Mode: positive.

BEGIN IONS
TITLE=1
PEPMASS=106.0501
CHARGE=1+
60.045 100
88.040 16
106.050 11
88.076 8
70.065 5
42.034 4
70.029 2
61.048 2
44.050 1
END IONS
The ion is C3H8NO3+. Class: Carboxylic acids and derivatives. RT 0.8 min. Energy setting: 30.
Assigned peaks: 42.034 C2H4N+ (loss of CH2O2 + H2O); 60.045 C2H6NO+ (loss of CH2O2); 88.040 C3H6NO2+ (loss of H2O); 106.050 precursor

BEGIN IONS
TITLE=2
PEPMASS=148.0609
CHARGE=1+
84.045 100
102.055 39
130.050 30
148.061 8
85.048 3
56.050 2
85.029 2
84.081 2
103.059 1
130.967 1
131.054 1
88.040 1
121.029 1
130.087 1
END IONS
Neutral formula C5H9NO4 ([M+H]+); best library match glutamic acid, SMILES NC(CCC(=O)O)C(=O)O. (Carboxylic acids and derivatives). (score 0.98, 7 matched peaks). RT 0.8 min. Energy setting: 30.
Assigned peaks: 56.050 C3H6N+ (loss of C2H4O4); 84.045 C4H6NO+ (loss of CH2O2 + H2O); 85.029 C4H5O2+ (loss of CH5NO2); 102.055 C4H8NO2+ (loss of CH2O2); 130.050 C5H8NO3+ (loss of H2O); 148.061 precursor

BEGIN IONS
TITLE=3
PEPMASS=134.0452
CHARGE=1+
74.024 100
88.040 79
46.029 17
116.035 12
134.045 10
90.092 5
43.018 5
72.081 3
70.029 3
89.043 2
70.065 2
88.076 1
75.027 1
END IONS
Putatively Aspartic acid (C4H7NO4, [M+H]+): NC(CC(=O)O)C(=O)O. (Carboxylic acids and derivatives). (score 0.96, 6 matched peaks). RT 0.8 min. Energy setting: 30.
Assigned peaks: 43.018 C2H3O+ (loss of C2H5NO3); 46.029 CH4NO+ (loss of C3H4O3); 70.029 C3H4NO+ (loss of CH2O2 + H2O); 74.024 C2H4NO2+ (loss of C2H4O2); 88.040 C3H6NO2+ (loss of CH2O2); 116.035 C4H6NO3+ (loss of H2O); 134.045 precursor

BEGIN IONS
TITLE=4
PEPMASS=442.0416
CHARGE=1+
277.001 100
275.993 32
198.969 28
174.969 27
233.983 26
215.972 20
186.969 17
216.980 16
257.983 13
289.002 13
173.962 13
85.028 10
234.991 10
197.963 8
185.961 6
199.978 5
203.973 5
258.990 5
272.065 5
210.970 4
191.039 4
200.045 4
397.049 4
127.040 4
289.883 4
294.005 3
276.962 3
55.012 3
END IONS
Not annotated. RT 0.8 min. Energy setting: 30.

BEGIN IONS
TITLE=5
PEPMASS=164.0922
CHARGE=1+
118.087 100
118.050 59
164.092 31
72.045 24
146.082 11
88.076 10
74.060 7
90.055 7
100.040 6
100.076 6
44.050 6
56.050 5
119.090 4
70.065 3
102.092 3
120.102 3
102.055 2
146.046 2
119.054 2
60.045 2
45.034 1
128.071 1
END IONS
C6H14NO4+; most likely C6H13NO4 as [M+H]+. No structure assigned. Class: Carboxylic acids and derivatives. RT 0.8 min. Energy setting: 30.
Assigned peaks: 44.050 C2H6N+ (loss of C4H8O4); 56.050 C3H6N+ (loss of C3H8O4); 72.045 C3H6NO+ (loss of C3H8O3); 74.060 C3H8NO+ (loss of C3H6O3); 88.076 C4H10NO+ (loss of C2H4O3); 90.055 C3H8NO2+ (loss of C3H6O2); 100.040 C4H6NO2+ (loss of C2H8O2); 100.076 C5H10NO+ (loss of CH2O2 + H2O); 118.050 C4H8NO3+ (loss of C2H6O); 118.087 C5H12NO2+ (loss of CH2O2); 146.082 C6H12NO3+ (loss of H2O); 164.092 precursor
Candidates for C6H13NO4 [M+H]+, with the chance of each: 3-hydroxy-2-(3-hydroxypropylamino)propanoic acid, O=C(O)C(CO)NCCCO, p=48%; Bicine, O=C(O)CN(CCO)CCO, p=14%; 4-hydroxy-2-(2-hydroxyethylamino)butanoic acid, O=C(O)C(CCO)NCCO, p=11%; CC(CO)NC(CO)C(=O)O, p=6%; 2-Amino-4-ethoxy-3-hydroxybutanoic acid, CCOCC(O)C(N)C(=O)O, p=4%; something else, p=17%

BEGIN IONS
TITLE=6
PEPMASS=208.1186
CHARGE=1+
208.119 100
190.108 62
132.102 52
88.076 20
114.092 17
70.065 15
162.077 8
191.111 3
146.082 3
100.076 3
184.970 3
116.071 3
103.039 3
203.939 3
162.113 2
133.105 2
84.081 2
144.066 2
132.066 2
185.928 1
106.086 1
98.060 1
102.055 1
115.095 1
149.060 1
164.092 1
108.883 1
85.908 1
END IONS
C8H18NO5+; most likely C8H17NO5 as [M+H]+. No structure assigned. RT 0.8 min. Energy setting: 30.
Assigned peaks: 70.065 C4H8N+ (loss of C4H10O5); 88.076 C4H10NO+ (loss of C4H8O4); 100.076 C5H10NO+ (loss of C3H8O4); 103.039 C4H7O3+ (loss of C4H11NO2); 114.092 C6H12NO+ (loss of C2H6O4); 116.071 C5H10NO2+ (loss of C3H8O3); 132.102 C6H14NO2+ (loss of C2H4O3); 146.082 C6H12NO3+ (loss of C2H6O2); 162.077 C6H12NO4+ (loss of C2H6O); 190.108 C8H16NO4+ (loss of H2O); 208.119 precursor
Candidates for C8H17NO5 [M+H]+, with the chance of each: O=C(O)COCCN(CCO)CCO (in silico), p=19%; 2-[bis(2-hydroxyethyl)amino]ethyl 2-hydroxyacetate, O=C(CO)OCCN(CCO)CCO, p=4%; something else, p=77%

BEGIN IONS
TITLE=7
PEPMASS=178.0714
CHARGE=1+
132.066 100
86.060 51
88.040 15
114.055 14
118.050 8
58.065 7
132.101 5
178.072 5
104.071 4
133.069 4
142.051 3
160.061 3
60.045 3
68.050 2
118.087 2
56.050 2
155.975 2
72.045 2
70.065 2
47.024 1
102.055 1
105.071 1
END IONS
C6H12NO5+; most likely C6H11NO5 as [M+H]+. No structure assigned. Class: Carboxylic acids and derivatives. RT 0.8 min. Energy setting: 30.
Assigned peaks: 58.065 C3H8N+ (loss of C3H4O5); 86.060 C4H8NO+ (loss of C2H4O4); 88.040 C3H6NO2+ (loss of C3H6O3); 104.071 C4H10NO2+ (loss of C2H2O3); 114.055 C5H8NO2+ (loss of CH2O2 + H2O); 118.050 C4H8NO3+ (loss of C2H4O2); 132.066 C5H10NO3+ (loss of CH2O2); 178.072 precursor
Candidates for C6H11NO5 [M+H]+, with the chance of each: 2-(carboxymethylamino)-3-hydroxybutanoic acid, CC(O)C(NCC(=O)O)C(=O)O, p=35%; CNC(CC(O)C(=O)O)C(=O)O (in silico), p=6%; something else, p=59%

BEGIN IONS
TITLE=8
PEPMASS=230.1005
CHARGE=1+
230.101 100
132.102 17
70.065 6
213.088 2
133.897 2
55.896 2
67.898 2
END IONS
C8H17NNaO5+; most likely C8H17NO5 as [M+Na]+. No structure assigned. Another ion of the same compound would help confirm this. RT 0.8 min. Energy setting: 30.
Assigned peaks: 70.065 C4H8N+ (loss of C4H9NaO5); 132.102 C6H14NO2+ (loss of C2H3NaO3); 230.101 precursor

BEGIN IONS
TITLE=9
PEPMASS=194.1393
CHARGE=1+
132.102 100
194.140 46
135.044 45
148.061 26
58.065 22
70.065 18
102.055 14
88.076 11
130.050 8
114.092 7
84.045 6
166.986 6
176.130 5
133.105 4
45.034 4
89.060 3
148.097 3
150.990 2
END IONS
C8H20NO4+; most likely C8H19NO4 as [M+H]+. No structure assigned. RT 0.8 min. Energy setting: 30.
Assigned peaks: 58.065 C3H8N+ (loss of C5H12O4); 70.065 C4H8N+ (loss of C4H12O4); 84.045 C4H6NO+ (loss of C4H14O3); 88.076 C4H10NO+ (loss of C4H10O3); 102.055 C4H8NO2+ (loss of C4H12O2); 114.092 C6H12NO+ (loss of C2H8O3); 132.102 C6H14NO2+ (loss of C2H6O2); 176.130 C8H18NO3+ (loss of H2O); 194.140 precursor
Candidates for C8H19NO4 [M+H]+, with the chance of each: 2-[2-(2-hydroxyethoxy)ethyl-(2-hydroxyethyl)amino]ethanol, OCCOCCN(CCO)CCO, p=16%; 2-[2-[2-(2-hydroxyethoxy)ethylamino]ethoxy]ethanol, OCCOCCNCCOCCO, p=8%; something else, p=76%

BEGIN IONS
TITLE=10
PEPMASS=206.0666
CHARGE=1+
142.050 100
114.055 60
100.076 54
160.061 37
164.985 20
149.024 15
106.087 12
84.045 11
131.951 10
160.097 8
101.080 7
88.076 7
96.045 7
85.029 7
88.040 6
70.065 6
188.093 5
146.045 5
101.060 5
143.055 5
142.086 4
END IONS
C7H12NO6+; most likely C7H11NO6 as [M+H]+. No structure assigned. Class: Carboxylic acids and derivatives. RT 0.8 min. Energy setting: 30.
Assigned peaks: 70.065 C4H8N+ (loss of C3H4O6); 84.045 C4H6NO+ (loss of C3H6O5); 85.029 C4H5O2+ (loss of C3H7NO4); 88.040 C3H6NO2+ (loss of C4H6O4); 88.076 C4H10NO+ (loss of C3H2O5); 96.045 C5H6NO+ (loss of C2H6O5); 100.076 C5H10NO+ (loss of C2H2O5); 101.060 C5H9O2+ (loss of C2H3NO4); 106.087 C4H12NO2+ (loss of C3O4); 114.055 C5H8NO2+ (loss of C2H4O4); 142.050 C6H8NO3+ (loss of CH2O2 + H2O); 146.045 C5H8NO4+ (loss of C2H4O2); 160.061 C6H10NO4+ (loss of CH2O2)
Candidates for C7H11NO6 [M+H]+, with the chance of each: 2-(carboxymethylamino)pentanedioic acid, O=C(O)CCC(NCC(=O)O)C(=O)O, p=55%; something else, p=45%

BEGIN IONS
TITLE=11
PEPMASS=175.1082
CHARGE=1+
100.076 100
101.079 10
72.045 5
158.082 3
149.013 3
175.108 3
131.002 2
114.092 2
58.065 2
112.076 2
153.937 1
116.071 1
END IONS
C7H15N2O3+; most likely C7H14N2O3 as [M+H]+. No structure assigned. Class: Carboxylic acids and derivatives. RT 0.8 min. Energy setting: 30.
Assigned peaks: 72.045 C3H6NO+ (loss of C4H9NO2); 100.076 C5H10NO+ (loss of C2H5NO2); 175.108 precursor
Candidates for C7H14N2O3 [M+H]+, with the chance of each: 2-(3-acetamidopropylamino)acetic acid, CC(=O)NCCCNCC(=O)O, p=37%; something else, p=63%

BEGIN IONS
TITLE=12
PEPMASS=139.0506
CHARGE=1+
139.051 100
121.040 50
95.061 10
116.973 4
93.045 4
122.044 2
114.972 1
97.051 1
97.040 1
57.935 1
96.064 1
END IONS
[M+H]+, C6H6N2O2, O=C(O)C=Cc1c[nH]cn1, Urocanic acid [level 2]. Class: Organoheterocyclic compounds / Azoles. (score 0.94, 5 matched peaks). RT 0.8 min. Energy setting: 30.
Assigned peaks: 93.045 C5H5N2+ (loss of CH2O2); 95.061 C5H7N2+ (loss of CO2); 97.040 C4H5N2O+ (loss of C2H2O); 121.040 C6H5N2O+ (loss of H2O); 139.051 precursor

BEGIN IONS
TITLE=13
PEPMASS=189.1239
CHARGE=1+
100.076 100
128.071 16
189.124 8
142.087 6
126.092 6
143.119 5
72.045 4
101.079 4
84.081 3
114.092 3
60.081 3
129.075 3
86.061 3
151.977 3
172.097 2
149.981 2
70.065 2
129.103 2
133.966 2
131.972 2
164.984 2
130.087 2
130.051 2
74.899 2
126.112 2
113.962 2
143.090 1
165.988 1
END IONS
The ion is C8H17N2O3+. RT 0.8 min. Energy setting: 30.
Assigned peaks: 72.045 C3H6NO+ (loss of C5H11NO2); 100.076 C5H10NO+ (loss of C3H7NO2); 126.092 C7H12NO+ (loss of CH5NO2); 128.071 C6H10NO2+ (loss of C2H7NO); 142.087 C7H12NO2+ (loss of CH5NO); 143.119 C7H15N2O+ (loss of CH2O2); 189.124 precursor

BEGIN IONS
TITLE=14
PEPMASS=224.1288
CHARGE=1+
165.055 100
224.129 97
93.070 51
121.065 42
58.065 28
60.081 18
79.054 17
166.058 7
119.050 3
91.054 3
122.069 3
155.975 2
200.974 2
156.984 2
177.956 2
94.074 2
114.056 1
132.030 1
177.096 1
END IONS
The ion is C12H18NO3+. RT 0.8 min. Energy setting: 30.
Assigned peaks: 58.065 C3H8N+ (loss of C9H10O3); 60.081 C3H10N+ (loss of C9H8O3); 79.054 C6H7+ (loss of C6H11NO3); 93.070 C7H9+ (loss of C5H9NO3); 121.065 C8H9O+ (loss of C4H9NO2); 165.055 C9H9O3+ (loss of C3H9N); 224.129 precursor

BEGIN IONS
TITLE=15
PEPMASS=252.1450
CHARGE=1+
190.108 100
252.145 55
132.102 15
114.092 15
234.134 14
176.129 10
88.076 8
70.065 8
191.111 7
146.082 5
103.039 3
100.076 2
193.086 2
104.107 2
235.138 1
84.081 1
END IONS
C10H22NO6+; most likely C10H21NO6 as [M+H]+. No structure assigned. RT 0.8 min. Energy setting: 30.
Assigned peaks: 70.065 C4H8N+ (loss of C6H14O6); 88.076 C4H10NO+ (loss of C6H12O5); 114.092 C6H12NO+ (loss of C4H10O5); 132.102 C6H14NO2+ (loss of C4H8O4); 146.082 C6H12NO3+ (loss of C4H10O3); 176.129 C8H18NO3+ (loss of C2H4O3); 190.108 C8H16NO4+ (loss of C2H6O2); 234.134 C10H20NO5+ (loss of H2O); 252.145 precursor
Candidates for C10H21NO6 [M+H]+, with the chance of each: O=C(O)COCCN(CCO)CCOCCO (in silico), p=24%; something else, p=76%

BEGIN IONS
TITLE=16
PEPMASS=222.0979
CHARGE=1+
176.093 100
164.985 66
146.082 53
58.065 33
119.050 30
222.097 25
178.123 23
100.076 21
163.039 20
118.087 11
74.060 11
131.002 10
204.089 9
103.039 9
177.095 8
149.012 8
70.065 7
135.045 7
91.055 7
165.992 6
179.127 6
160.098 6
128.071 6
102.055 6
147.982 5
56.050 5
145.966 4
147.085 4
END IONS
The ion is C8H16NO6+. Class: Carboxylic acids and derivatives. RT 0.8 min. Energy setting: 30.
Assigned peaks: 56.050 C3H6N+ (loss of C5H10O6); 58.065 C3H8N+ (loss of C5H8O6); 70.065 C4H8N+ (loss of C4H8O6); 74.060 C3H8NO+ (loss of C5H8O5); 91.055 C7H7+ (loss of CH9NO6); 100.076 C5H10NO+ (loss of C3H6O5); 102.055 C4H8NO2+ (loss of C4H8O4); 103.039 C4H7O3+ (loss of C4H9NO3); 118.087 C5H12NO2+ (loss of C3H4O4); 128.071 C6H10NO2+ (loss of C2H6O4); 146.082 C6H12NO3+ (loss of C2H4O3); 160.098 C7H14NO3+ (loss of CH2O3); 176.093 C7H14NO4+ (loss of CH2O2); 222.097 precursor

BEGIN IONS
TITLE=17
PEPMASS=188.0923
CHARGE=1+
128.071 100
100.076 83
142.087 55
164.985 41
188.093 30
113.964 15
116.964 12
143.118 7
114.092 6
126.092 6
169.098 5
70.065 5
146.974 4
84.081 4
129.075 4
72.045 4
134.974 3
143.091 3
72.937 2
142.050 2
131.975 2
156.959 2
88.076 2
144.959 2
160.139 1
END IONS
C8H14NO4+; most likely C8H13NO4 as [M+H]+. No structure assigned. Class: Carboxylic acids and derivatives. RT 0.9 min. Energy setting: 30.
Assigned peaks: 70.065 C4H8N+ (loss of C4H6O4); 100.076 C5H10NO+ (loss of C3H4O3); 114.092 C6H12NO+ (loss of C2H2O3); 126.092 C7H12NO+ (loss of CH2O3); 128.071 C6H10NO2+ (loss of C2H4O2); 142.087 C7H12NO2+ (loss of CH2O2); 188.093 precursor
Candidates for C8H13NO4 [M+H]+, with the chance of each: 1-(2-carboxyethyl)pyrrolidine-2-carboxylic acid, O=C(O)CCN1CCCC1C(=O)O, p=46%; something else, p=54%

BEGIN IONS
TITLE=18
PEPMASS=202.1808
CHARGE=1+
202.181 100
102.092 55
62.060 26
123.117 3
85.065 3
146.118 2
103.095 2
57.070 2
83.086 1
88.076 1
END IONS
The ion is C11H24NO2+. Class: Piperidines. RT 0.9 min. Energy setting: 30.
Assigned peaks: 62.060 C2H8NO+ (loss of C9H16O); 85.065 C5H9O+ (loss of C6H15NO); 102.092 C5H12NO+ (loss of C6H12O); 123.117 C9H15+ (loss of C2H9NO2); 146.118 C7H16NO2+ (loss of C4H8); 202.181 precursor

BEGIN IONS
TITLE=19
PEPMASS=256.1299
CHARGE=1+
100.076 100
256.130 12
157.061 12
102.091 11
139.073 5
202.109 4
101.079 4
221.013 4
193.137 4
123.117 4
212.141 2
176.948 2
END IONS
Formula C11H17N3O4 ([M+H]+), rings plus double bonds: 5. No structure assigned. RT 0.9 min. Energy setting: 30.
Assigned peaks: 100.076 C5H10NO+ (loss of C6H8N2O3); 102.091 C5H12NO+ (loss of C6H6N2O3); 157.061 C6H9N2O3+ (loss of C5H9NO); 202.109 C9H16NO4+ (loss of C2H2N2); 256.130 precursor

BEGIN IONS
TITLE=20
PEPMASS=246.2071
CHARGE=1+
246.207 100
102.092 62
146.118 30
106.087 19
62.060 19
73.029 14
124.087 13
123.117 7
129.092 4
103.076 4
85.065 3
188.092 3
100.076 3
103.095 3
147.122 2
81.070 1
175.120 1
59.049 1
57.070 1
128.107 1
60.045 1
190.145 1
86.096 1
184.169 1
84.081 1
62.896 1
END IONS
C13H28NO3+; most likely C13H27NO3 as [M+H]+. No structure assigned. RT 0.9 min. Energy setting: 30.
Assigned peaks: 62.060 C2H8NO+ (loss of C11H20O2); 73.029 C3H5O2+ (loss of C10H23NO); 85.065 C5H9O+ (loss of C8H19NO2); 100.076 C5H10NO+ (loss of C8H18O2); 102.092 C5H12NO+ (loss of C8H16O2); 103.076 C5H11O2+ (loss of C8H17NO); 106.087 C4H12NO2+ (loss of C9H16O); 123.117 C9H15+ (loss of C4H13NO3); 129.092 C7H13O2+ (loss of C6H15NO); 146.118 C7H16NO2+ (loss of C6H12O); 246.207 precursor
Candidates for C13H27NO3 [M+H]+, with the chance of each: CC1(C)CC(O)CC(C)(C)N1CCOCCO (in silico), p=18%; CC1(C)CC(OCCO)CC(C)(C)N1CCO, p=5%; CC(C)(O)CON1C(C)(C)CC(O)CC1(C)C, p=3%; something else, p=74%

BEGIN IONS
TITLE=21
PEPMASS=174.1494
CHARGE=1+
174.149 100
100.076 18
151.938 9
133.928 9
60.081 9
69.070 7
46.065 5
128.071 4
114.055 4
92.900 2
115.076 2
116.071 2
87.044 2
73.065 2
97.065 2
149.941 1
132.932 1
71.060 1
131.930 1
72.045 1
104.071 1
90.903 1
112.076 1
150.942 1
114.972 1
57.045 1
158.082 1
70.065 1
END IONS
The ion is C9H20NO2+. RT 0.9 min. Energy setting: 30.
Assigned peaks: 46.065 C2H8N+ (loss of C7H12O2); 60.081 C3H10N+ (loss of C6H10O2); 69.070 C5H9+ (loss of C4H11NO2); 72.045 C3H6NO+ (loss of C6H14O); 73.065 C4H9O+ (loss of C5H11NO); 87.044 C4H7O2+ (loss of C5H13N); 97.065 C6H9O+ (loss of C3H11NO); 100.076 C5H10NO+ (loss of C4H10O); 104.071 C4H10NO2+ (loss of C5H10); 112.076 C6H10NO+ (loss of C3H10O); 115.076 C6H11O2+ (loss of C3H9N); 116.071 C5H10NO2+ (loss of C4H10); 174.149 precursor
Candidates for C9H20NO2 [M]+, with the chance of each: Muscarine, CC1OC(C[N+](C)(C)C)CC1O, p=30%; something else, p=70%

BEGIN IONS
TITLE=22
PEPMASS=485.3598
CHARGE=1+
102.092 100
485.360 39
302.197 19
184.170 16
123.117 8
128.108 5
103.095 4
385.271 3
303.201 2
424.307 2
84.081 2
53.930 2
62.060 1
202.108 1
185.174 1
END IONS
The ion is C26H49N2O6+. Class: Piperidines. RT 0.9 min. Energy setting: 30.
Assigned peaks: 102.092 C5H12NO+; 123.117 C9H15+; 128.108 C7H14NO+; 184.170 C11H22NO+; 302.197 C15H28NO5+ (loss of C11H21NO); 485.360 precursor

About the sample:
Acquired on: Thermo Orbitrap Exploris 120
Run details: group: thermophile; method: positive ion mode; strain: isolate FR1; treatment: thermophilic isolate inoculated, 55 C for 48 hours; material: sterilized milk culture; chromatography: Reversed phase; ACQUITY UPLC HSS T3 (150 x 2.1mm,1.8um)
Title: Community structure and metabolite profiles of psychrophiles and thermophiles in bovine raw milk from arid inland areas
